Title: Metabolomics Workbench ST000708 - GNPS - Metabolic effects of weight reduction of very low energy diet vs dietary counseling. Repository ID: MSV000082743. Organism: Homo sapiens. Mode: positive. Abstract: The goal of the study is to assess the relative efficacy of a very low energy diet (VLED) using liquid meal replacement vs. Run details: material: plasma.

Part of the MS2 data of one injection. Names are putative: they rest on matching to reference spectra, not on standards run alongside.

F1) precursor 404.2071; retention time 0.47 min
69.0348 45
93.0705 54 C7H9+
105.0704 500 C8H9+
121.0648 345 C8H9O+
129.0541 57 C6H9O3+
147.0649 76 C6H11O4+
267.1224 205 C14H19O5+ loss of C8H11NO
369.1687 46 C22H25O5+ loss of H2O + NH3
387.1806 999 C22H27O6+ loss of NH3
404.2076 329 C22H30NO6+ precursor
ID: Likely formula C22H26O6 ([M+NH4]+, ion C22H30NO6+).
Candidates for C22H26O6 [M+NH4]+, with the chance of each: Cc1ccc(C2OC3COC(c4ccc(C)cc4)OC3C(C(O)CO)O2)cc1 (47%); Cc1cccc(C2OC3COC(c4cccc(C)c4)OC3C(C(O)CO)O2)c1 (6%); Cc1ccccc1C1OC2COC(c3ccccc3C)OC2C(C(O)CO)O1 (5%); Cc1ccc(C2OCC(C3OC(c4ccc(C)cc4)OC3C(O)CO)O2)cc1 (4%); not listed (38%)

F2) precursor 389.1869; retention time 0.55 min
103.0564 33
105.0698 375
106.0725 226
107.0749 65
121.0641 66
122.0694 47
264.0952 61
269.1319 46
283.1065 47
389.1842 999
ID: Unknown.

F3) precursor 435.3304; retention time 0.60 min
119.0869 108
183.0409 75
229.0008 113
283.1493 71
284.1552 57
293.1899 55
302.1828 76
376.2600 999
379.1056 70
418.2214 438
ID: No annotation.

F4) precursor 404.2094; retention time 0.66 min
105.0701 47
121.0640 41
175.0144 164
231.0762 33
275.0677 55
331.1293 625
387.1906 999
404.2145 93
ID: No annotation.

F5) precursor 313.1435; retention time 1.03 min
65.0389 39
91.0550 844 C7H7+
121.0272 35
149.0229 999 C8H5O3+ loss of C11H16O
205.0866 221 C12H13O3+ loss of C7H8O
313.1440 408 C19H21O4+ precursor
ID: Benzyl butyl phthalate, CCCCOC(=O)c1ccccc1C(=O)OCc1ccccc1 or a close isomer (C19H20O4, [M+H]+). Likely class: Benzene and substituted derivatives.
Candidates for C19H20O4 [M+H]+, with the chance of each: Benzyl butyl phthalate, CCCCOC(=O)c1ccccc1C(=O)OCc1ccccc1 (42%); not listed (58%)

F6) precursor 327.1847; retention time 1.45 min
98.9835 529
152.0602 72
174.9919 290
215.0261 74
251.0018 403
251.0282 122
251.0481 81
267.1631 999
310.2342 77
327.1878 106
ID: Not annotated.

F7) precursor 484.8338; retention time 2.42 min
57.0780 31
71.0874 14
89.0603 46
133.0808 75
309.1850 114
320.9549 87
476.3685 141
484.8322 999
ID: Unknown.

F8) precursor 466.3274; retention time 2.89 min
294.3152 261 C20H40N+ loss of C3H9O6P
312.3258 134 C20H42NO+ loss of C3H7O5P
392.2915 33 C20H43NO4P+ loss of C3H6O2
423.2845 15 C21H44O6P+ loss of C2H5N
448.3166 114 C23H47NO5P+ loss of H2O
466.3284 999 C23H49NO6P+ precursor
ID: Likely formula C23H48NO6P ([M+H]+, ion C23H49NO6P+). Likely class: Glycerophospholipids.

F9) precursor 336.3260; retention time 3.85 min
69.0714 41
81.0710 48
83.0864 31 C6H11+
95.0858 54 C7H11+
109.1008 36 C8H13+
121.1012 29 C9H13+
123.1167 28 C9H15+
301.2884 150 C22H37+ loss of H2O + NH3
319.2989 510 C22H39O+ loss of NH3
336.3256 999 C22H42NO+ precursor
ID: Ion formula C22H42NO+; adduct and structure open.

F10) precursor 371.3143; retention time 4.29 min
57.0729 47
71.0858 88 C5H11+
83.0512 80
101.0590 253 C5H9O2+
111.0439 281 C6H7O2+
129.0541 899 C6H9O3+
147.0644 265 C6H11O4+
241.1801 194 C14H25O3+ loss of C8H18O
259.1928 158
371.3170 999 C22H43O4+ precursor
ID: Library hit: Di(2-ethylhexyl) adipate; C22H42O4; [M+H]+; C(CC)CC(CC)COC(=O)CCCCC(=O)OCC(CC)CCCC. No standard was run, so an isomer is possible. Class: Lipids and lipid-like molecules > Fatty Acyls.

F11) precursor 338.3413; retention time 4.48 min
55.0564 24
69.0717 35
83.0866 35
97.1019 35 C7H13+
121.1006 27 C9H13+
135.1167 38 C10H15+
149.1319 31 C11H17+ loss of C11H27NO
303.3038 148 C22H39+ loss of H2O + NH3
321.3150 251 C22H41O+ loss of NH3
338.3416 999 C22H44NO+ precursor
ID: Ion formula C22H44NO+; adduct and structure open. Likely class: Fatty Acyls.

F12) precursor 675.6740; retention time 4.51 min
303.3038 66 C22H39+
321.3149 130 C22H41O+
338.3417 999 C22H44NO+
675.6755 349 C44H87N2O2+ precursor
ID: Ion formula C44H87N2O2+; adduct and structure open. Likely class: Fatty Acyls.

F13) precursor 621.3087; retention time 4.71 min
223.0510 65 C11H12O3P+
271.2058 43 C19H27O+
279.1139 56 C15H20O3P+
335.1770 63
397.0605 22 C17H19O7P2+
433.1519 28 C19H31O7P2+ loss of C14H20
453.1230 102 C21H27O7P2+ loss of C12H24
509.1855 326 C25H35O7P2+ loss of C8H16
565.2477 214 C29H43O7P2+ loss of C4H8
621.3098 999 C33H51O7P2+ precursor
ID: Likely formula C33H50O7P2 ([M+H]+, ion C33H51O7P2+). Likely class: Benzene and substituted derivatives.
Candidates for C33H50O7P2 [M+H]+, with the chance of each: CC(C)(C)c1ccc(OP2OCC3(CO2)COP(=O)(Oc2ccc(C(C)(C)C)cc2C(C)(C)C)OC3)c(C(C)(C)C)c1 (30%); CC(C)(C)c1ccc(OP2(=O)OCC3(CO2)COP(=O)(c2ccc(C(C)(C)C)cc2C(C)(C)C)OC3)c(C(C)(C)C)c1 (in silico) (4%); not listed (66%)

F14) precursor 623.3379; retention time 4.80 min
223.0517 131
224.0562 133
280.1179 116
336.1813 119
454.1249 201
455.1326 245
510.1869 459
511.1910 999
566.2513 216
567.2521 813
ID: No annotation.

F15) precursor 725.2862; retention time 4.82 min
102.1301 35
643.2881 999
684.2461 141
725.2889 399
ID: Unassigned.

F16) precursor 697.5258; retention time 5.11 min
146.9811 12
492.4815 14
514.4579 195 C32H61NNaO2+ loss of C5H14NO4P
638.4539 350 C34H66NNaO6P+ loss of C3H9N
697.5240 999 C37H75N2NaO6P+ precursor
ID: Lipid SM 32:1;O2 (C37H75N2O6P, [M+Na]+); chains and positions are not fixed.

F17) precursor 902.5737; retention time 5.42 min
339.2905 52 C21H39O3+
625.5166 999
885.5447 146 C47H82O13P+ loss of NH3
902.5728 197 C47H85NO13P+ precursor
ID: Likely formula C47H81O13P ([M+NH4]+, ion C47H85NO13P+). Likely class: Glycerophospholipids.

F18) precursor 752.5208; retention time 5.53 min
146.9809 20 C2H5NaO4P+
547.4687 34
569.4521 138
693.4446 173 C37H67NaO8P+ loss of C3H9N
750.1129 8
752.5177 999 C40H76NNaO8P+ precursor
ID: Likely formula C40H76NO8P ([M+Na]+, ion C40H76NNaO8P+). Likely class: Glycerophospholipids.

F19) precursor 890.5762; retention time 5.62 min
327.2903 57 C20H39O3+
613.5192 999 C40H69O4+
873.5483 174 C46H82O13P+ loss of NH3
890.5764 199 C46H85NO13P+ precursor
ID: Likely formula C46H81O13P ([M+NH4]+, ion C46H85NO13P+). Likely class: Glycerophospholipids.

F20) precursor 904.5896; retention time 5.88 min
341.3055 83 C21H41O3+
627.5336 999 C41H71O4+
887.5637 182 C47H84O13P+ loss of NH3
904.5905 148 C47H87NO13P+ precursor
ID: Likely formula C47H83O13P ([M+NH4]+, ion C47H87NO13P+). Likely class: Glycerophospholipids.

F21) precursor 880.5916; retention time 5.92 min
603.5336 999 C39H71O4+
863.5636 143 C45H84O13P+ loss of NH3
880.5863 168 C45H87NO13P+ precursor
ID: Likely formula C45H83O13P ([M+NH4]+, ion C45H87NO13P+). Likely class: Glycerophospholipids.

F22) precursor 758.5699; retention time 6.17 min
86.0974 19
124.9993 46 C2H6O4P+
184.0721 345 C5H15NO4P+
184.8579 30
184.9655 18
185.0640 30
185.1675 24
496.3387 34 C24H51NO7P+
756.1523 80
758.5635 999 C42H81NO8P+ precursor
ID: phosphatidylcholine; PC 34:2; C42H80NO8P; [M+H]+. Sum composition; the individual chains are not resolved.

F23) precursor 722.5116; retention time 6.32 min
266.2865 18
279.2694 16 C19H35O+
359.2578 379 C23H35O3+
361.2719 14
364.2613 208
482.2640 27 C25H41NO6P+
581.4922 127 C39H65O3+ loss of C2H8NO4P
704.5020 15 C41H71NO6P+ loss of H2O
722.5116 999 C41H73NO7P+ precursor
ID: Likely formula C41H72NO7P ([M+H]+, ion C41H73NO7P+). Likely class: Glycerophospholipids.

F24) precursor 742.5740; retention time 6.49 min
124.9995 33 C2H6O4P+
184.0728 293 C5H15NO4P+
184.8573 15
184.9616 16
185.1676 15
480.3447 34 C24H51NO6P+
502.3284 66 C26H49NO6P+
601.5180 110 C39H69O4+ loss of C3H12NO3P
740.2083 48
742.5714 999 C42H81NO7P+ precursor
ID: Lipid: PC O-34:3 (C42H80NO7P, [M+H]+). Only the total of carbons and double bonds is known.

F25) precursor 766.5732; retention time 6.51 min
124.9995 14 C2H6O4P+
184.0726 299 C5H15NO4P+
339.2885 29 C21H39O3+
480.3429 14 C24H51NO6P+
526.3274 28 C28H49NO6P+
625.5172 302
764.1253 28
766.5692 999 C44H81NO7P+ precursor
ID: [M+H]+ of PC O-36:5, C44H80NO7P (rule-based lipid annotation).

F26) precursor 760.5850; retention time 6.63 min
86.0978 11
124.9996 29 C2H6O4P+
184.0726 260 C5H15NO4P+
184.8573 15
184.9620 16
185.1676 14
496.3389 17 C24H51NO7P+
504.3446 8
758.1617 50
760.5826 999 C42H83NO8P+ precursor
ID: Lipid: PC 34:1 (C42H82NO8P, [M+H]+).

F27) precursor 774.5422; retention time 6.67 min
385.2729 391
390.2758 194 C20H41NO4P+
508.2790 21 C27H43NO6P+
633.5226 115 C43H69O3+ loss of C2H8NO4P
774.5413 999 C45H77NO7P+ precursor
ID: Likely formula C45H76NO7P ([M+H]+, ion C45H77NO7P+). Likely class: Glycerophospholipids.

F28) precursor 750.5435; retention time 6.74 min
203.1795 46 C15H23+
292.2997 47 C20H38N+
361.2741 796 C23H37O3+
364.2616 133
387.2900 327 C25H39O3+
390.2773 636
484.2835 94 C25H43NO6P+
609.5248 443 C41H69O3+ loss of C2H8NO4P
732.5331 70 C43H75NO6P+ loss of H2O
750.5429 999 C43H77NO7P+ precursor
ID: Likely formula C43H76NO7P ([M+H]+, ion C43H77NO7P+). Likely class: Glycerophospholipids.

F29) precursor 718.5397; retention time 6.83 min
184.0732 999 C5H15NO4P+
478.3289 34
577.5187 452 C37H69O4+ loss of C2H8NO4P
716.2805 34
ID: Ion formula C39H77NO8P+; adduct and structure open. Likely class: Glycerophospholipids.

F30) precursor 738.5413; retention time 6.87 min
203.1773 12
269.2268 14 C20H29+
280.2981 18 C19H38N+
293.2839 16 C20H37O+
361.2741 340 C23H37O3+
378.2768 217
484.2880 31
597.5234 132 C40H69O3+ loss of C2H8NO4P
720.5347 17 C42H75NO6P+ loss of H2O
738.5434 999 C42H77NO7P+ precursor
ID: Likely formula C42H76NO7P ([M+H]+, ion C42H77NO7P+). Likely class: Glycerophospholipids.

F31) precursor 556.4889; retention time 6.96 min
257.2122 78 C15H29O3+
283.2261 94 C17H31O3+
285.2403 112 C17H33O3+
311.2582 99 C19H35O3+
313.2744 175 C19H37O3+
339.2905 87 C21H39O3+
371.2241 46
521.4559 999 C33H61O4+ loss of H2O + NH3
539.4573 39
556.4908 226 C33H66NO5+ precursor
ID: Likely formula C33H62O5 ([M+NH4]+, ion C33H66NO5+). Likely class: Glycerolipids.

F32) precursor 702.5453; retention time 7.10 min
311.2579 18 C19H35O3+
313.2736 369 C19H37O3+
339.2890 339 C21H39O3+
364.2606 163 C18H39NO4P+
390.2768 215 C20H41NO4P+
436.2828 22 C21H43NO6P+
462.2982 23 C23H45NO6P+
561.5232 202 C37H69O3+ loss of C2H8NO4P
684.5294 28 C39H75NO6P+ loss of H2O
702.5414 999 C39H77NO7P+ precursor
ID: Likely formula C39H76NO7P ([M+H]+, ion C39H77NO7P+). Likely class: Glycerophospholipids.

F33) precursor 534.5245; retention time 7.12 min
252.2679 96 C17H34N+
264.2682 923 C18H34N+
282.2786 149 C18H36NO+
504.5164 31
516.5144 117 C35H66NO+ loss of H2O
534.5248 999 C35H68NO2+ precursor
ID: Ion formula C35H68NO2+; adduct and structure open. Likely class: Sphingolipids.

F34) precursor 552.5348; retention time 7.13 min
252.2682 133 C17H34N+
264.2680 947 C18H34N+
270.2785 33
282.2788 192 C18H36NO+
504.5124 65 C34H66NO+ loss of CH4O2
516.5130 192 C35H66NO+ loss of 2 H2O
534.5237 999 C35H68NO2+ loss of H2O
552.5349 260 C35H70NO3+ precursor
ID: Head-group and chain ions give ceramide: Cer 18:1;O2/17:0, C35H69NO3, [M+H]+. Double-bond positions are not determined.

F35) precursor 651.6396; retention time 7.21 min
252.2692 43 C17H34N+
264.2680 335 C18H34N+
282.2791 56 C18H36NO+
516.5114 72
534.5232 999 C35H68NO2+ loss of C6H15NO
552.5352 306 C35H70NO3+ loss of C6H13N
651.6389 261 C41H83N2O3+ precursor
ID: Lipid Cer 41:2;O2 (C41H79NO3, [M+NH4]+); chains and positions are not fixed.

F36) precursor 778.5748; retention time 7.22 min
387.2889 42 C25H39O3+
389.3048 328 C25H41O3+
390.2760 151 C20H41NO4P+
392.2940 19
415.3175 16
512.3129 26 C27H47NO6P+
579.5311 21 C37H71O4+ loss of C8H10NO3P
637.5553 166 C43H73O3+ loss of C2H8NO4P
760.5670 13
778.5746 999 C45H81NO7P+ precursor
ID: Likely formula C45H80NO7P ([M+H]+, ion C45H81NO7P+). Likely class: Glycerophospholipids.

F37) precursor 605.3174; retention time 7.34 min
215.1429 28 C15H19O+
223.0512 61 C11H12O3P+
271.2056 73 C19H27O+
279.1146 180 C15H20O3P+
297.1243 31
335.1774 140 C19H28O3P+
343.0850 26
493.1877 25
549.2490 39
605.3145 999 C33H51O6P2+ precursor
ID: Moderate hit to Bis (2,4-di-tert-butylphenyl) pentaerythritol diphosphite, CC(C)(C)c1ccc(OP2OCC3(CO2)COP(Oc2ccc(C(C)(C)C)cc2C(C)(C)C)OC3)c(C(C)(C)C)c1; C33H50O6P2 as [M+H]+. The formula is firmer than the structure.

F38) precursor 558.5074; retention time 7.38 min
285.2414 494 C17H33O3+
313.2729 547 C19H37O3+
523.4700 999 C33H63O4+ loss of H2O + NH3
541.4798 77 C33H65O5+ loss of NH3
558.5099 294 C33H68NO5+ precursor
ID: Head-group and chain ions give diacylglycerol: DG 14:0_16:0, C33H64O5, [M+NH4]+.
